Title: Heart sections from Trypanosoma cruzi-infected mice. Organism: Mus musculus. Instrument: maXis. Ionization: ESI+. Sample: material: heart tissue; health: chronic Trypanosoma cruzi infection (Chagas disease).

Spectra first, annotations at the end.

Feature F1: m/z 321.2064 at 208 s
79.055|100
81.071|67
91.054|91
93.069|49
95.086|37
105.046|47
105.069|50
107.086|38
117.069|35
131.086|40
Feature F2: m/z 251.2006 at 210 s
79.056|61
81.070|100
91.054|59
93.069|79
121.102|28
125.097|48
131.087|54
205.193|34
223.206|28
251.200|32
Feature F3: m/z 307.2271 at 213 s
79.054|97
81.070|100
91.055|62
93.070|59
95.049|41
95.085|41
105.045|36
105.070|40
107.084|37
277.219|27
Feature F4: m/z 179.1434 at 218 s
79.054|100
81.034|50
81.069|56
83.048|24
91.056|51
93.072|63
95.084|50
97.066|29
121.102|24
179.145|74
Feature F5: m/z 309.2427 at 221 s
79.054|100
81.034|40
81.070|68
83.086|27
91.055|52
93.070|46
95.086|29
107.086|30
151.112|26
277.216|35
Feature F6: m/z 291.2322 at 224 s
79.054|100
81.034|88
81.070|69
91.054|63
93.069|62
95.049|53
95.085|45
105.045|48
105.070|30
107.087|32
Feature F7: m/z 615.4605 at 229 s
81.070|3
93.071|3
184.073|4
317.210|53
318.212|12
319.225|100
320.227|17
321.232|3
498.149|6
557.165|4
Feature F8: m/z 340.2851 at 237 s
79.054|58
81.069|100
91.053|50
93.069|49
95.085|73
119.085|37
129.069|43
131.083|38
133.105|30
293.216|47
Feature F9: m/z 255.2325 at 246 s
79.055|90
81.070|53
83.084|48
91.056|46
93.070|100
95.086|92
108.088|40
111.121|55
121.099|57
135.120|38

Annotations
F1 (321.2064): The ion is C19H29O4+. Confidence 1.00.
Peak assignments: 79.055: C6H7+ | 81.071: C6H9+ | 91.054: C7H7+ | 93.069: C7H9+ | 95.086: C7H11+ | 105.069: C8H9+ | 107.086: C8H11+ | 117.069: C9H9+ | 131.086: C10H11+
F2 (251.2006): The ion is C16H27O2+. Confidence 0.95.
Peak assignments: 79.056: C6H7+ | 81.070: C6H9+ | 91.054: C7H7+ | 93.069: C7H9+ | 121.102: C9H13+ | 125.097: C8H13O+ | 131.087: C10H11+ | 223.206: C15H27O+ (loss of CO) | 251.200: precursor
F3 (307.2271): The ion is C19H31O3+. Confidence 1.00.
Peak assignments: 79.054: C6H7+ | 81.070: C6H9+ | 91.055: C7H7+ | 93.070: C7H9+ | 95.049: C6H7O+ | 95.085: C7H11+ | 105.070: C8H9+ | 277.219: C18H29O2+ (loss of CH2O)
F4 (179.1434): The ion is C12H19O+.
Peak assignments: 79.054: C6H7+ | 81.034: C5H5O+ (loss of C7H14) | 81.069: C6H9+ (loss of C6H10O) | 83.048: C5H7O+ (loss of C7H12) | 95.084: C7H11+ (loss of C5H8O) | 97.066: C6H9O+ (loss of C6H10) | 121.102: C9H13+ (loss of C3H6O) | 179.145: precursor
F5 (309.2427): Level 3: related to FA 18:3;O, with +CH2 (+14.0157 Da). 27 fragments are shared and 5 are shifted. Likely C19H32O3, observed as [M+H]+. Most simply one more CH2 (methylated form or homolog), position undetermined. The scaffold is a hypothesis.
Peak assignments: 79.054: C6H7+ | 81.034: C5H5O+ | 81.070: C6H9+ | 83.086: C6H11+ | 91.055: C7H7+ | 93.070: C7H9+ | 95.086: C7H11+ | 107.086: C8H11+ | 151.112: C10H15O+ | 277.216: C18H29O2+ (loss of CH4O)
F6 (291.2322): The ion is C19H31O2+. Confidence 1.00.
Peak assignments: 79.054: C6H7+ | 81.034: C5H5O+ | 81.070: C6H9+ | 91.054: C7H7+ | 93.069: C7H9+ | 95.049: C6H7O+ | 95.085: C7H11+ | 105.070: C8H9+ | 107.087: C8H11+
F7 (615.4605): The ion is C36H64NaO6+. Confidence 0.90.
F8 (340.2851): The ion is C20H38NO3+.
Peak assignments: 79.054: C6H7+ | 81.069: C6H9+ | 93.069: C7H9+ | 95.085: C7H11+ | 119.085: C9H11+ | 129.069: C10H9+
F9 (255.2325): The ion is C16H31O2+. Confidence 0.93.
Possible structures for C16H30O2 [M+H]+ (probability): 1-hydroxyhexadec-10-en-7-one, CCCCCC=CCCC(=O)CCCCCCO: 0.07 | 11Z-Tetradecenyl acetate, CCC=CCCCCCCCCCCOC(C)=O: 0.04 | 7Z-Tetradecenyl acetate, CCCCCCC=CCCCCCCOC(C)=O: 0.04 | something else: 0.85
Peak assignments: 79.055: C6H7+ | 81.070: C6H9+ | 83.084: C6H11+ | 91.056: C7H7+ | 93.070: C7H9+ | 95.086: C7H11+
